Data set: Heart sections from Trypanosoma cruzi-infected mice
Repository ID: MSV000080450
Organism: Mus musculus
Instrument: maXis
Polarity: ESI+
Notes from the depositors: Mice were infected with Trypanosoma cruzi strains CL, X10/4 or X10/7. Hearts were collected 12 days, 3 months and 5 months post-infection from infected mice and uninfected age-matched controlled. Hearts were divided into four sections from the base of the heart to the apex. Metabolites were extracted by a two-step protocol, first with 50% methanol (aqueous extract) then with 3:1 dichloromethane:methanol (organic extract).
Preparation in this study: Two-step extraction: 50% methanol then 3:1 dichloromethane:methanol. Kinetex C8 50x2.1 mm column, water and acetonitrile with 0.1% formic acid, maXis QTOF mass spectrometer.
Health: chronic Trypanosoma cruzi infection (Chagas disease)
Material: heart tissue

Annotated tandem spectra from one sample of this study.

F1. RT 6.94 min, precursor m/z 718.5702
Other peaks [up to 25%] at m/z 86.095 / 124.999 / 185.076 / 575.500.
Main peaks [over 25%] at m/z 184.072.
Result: Level 3: PC O-32:1 | C40H80NO7P | [M+H]+. Sum composition; the individual chains are not resolved.
Assigned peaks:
  86.095 = C5H12N+

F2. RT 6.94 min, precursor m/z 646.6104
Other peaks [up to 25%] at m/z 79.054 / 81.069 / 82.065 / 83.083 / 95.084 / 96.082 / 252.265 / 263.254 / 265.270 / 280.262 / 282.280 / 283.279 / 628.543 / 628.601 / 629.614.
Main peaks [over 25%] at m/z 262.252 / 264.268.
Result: Fragments are those of a ceramide. Mass fits Cer 42:3;O2, C42H79NO3, as [M+H]+.
Assigned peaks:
  81.069 = C6H9+
  82.065 = C5H8N+
  95.084 = C7H11+
  252.265 = C17H34N+
  262.252 = C18H32N+
  264.268 = C18H34N+
  280.262 = C18H34NO+
  282.280 = C18H36NO+
  628.601 = C42H78NO2+ (loss of H2O)

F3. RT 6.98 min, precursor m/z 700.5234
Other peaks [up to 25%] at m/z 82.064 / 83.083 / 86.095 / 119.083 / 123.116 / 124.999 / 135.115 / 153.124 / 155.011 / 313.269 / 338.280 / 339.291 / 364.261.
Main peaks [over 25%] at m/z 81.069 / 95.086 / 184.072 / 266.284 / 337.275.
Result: The ion is C39H75NO7P+. Class: Glycerophospholipids. Estimated probability 0.94.
Assigned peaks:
  81.069 = C6H9+
  82.064 = C5H8N+
  86.095 = C5H12N+
  95.086 = C7H11+
  123.116 = C9H15+
  135.115 = C10H15+
  266.284 = C18H36N+
  313.269 = C19H37O3+

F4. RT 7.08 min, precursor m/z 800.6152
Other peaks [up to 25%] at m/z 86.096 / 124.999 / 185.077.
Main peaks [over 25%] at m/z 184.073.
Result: The ion is C45H87NO8P+. Class: Glycerophospholipids. Estimated probability 1.00.
Assigned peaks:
  86.096 = C5H12N+

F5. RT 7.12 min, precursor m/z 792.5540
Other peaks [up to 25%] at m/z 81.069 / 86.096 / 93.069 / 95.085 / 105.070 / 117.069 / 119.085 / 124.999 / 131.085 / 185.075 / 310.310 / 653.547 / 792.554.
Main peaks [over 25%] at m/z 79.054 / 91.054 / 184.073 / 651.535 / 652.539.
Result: The ion is C45H79NO8P+. Class: Glycerophospholipids. Estimated probability 1.00.
Assigned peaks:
  79.054 = C6H7+
  81.069 = C6H9+
  86.096 = C5H12N+
  91.054 = C7H7+
  93.069 = C7H9+
  95.085 = C7H11+
  105.070 = C8H9+
  117.069 = C9H9+
  119.085 = C9H11+
  131.085 = C10H11+
  310.310 = C20H40NO+
  651.535 = C43H71O4+
  653.547 = C43H73O4+
  792.554 = C45H79NO8P+ precursor
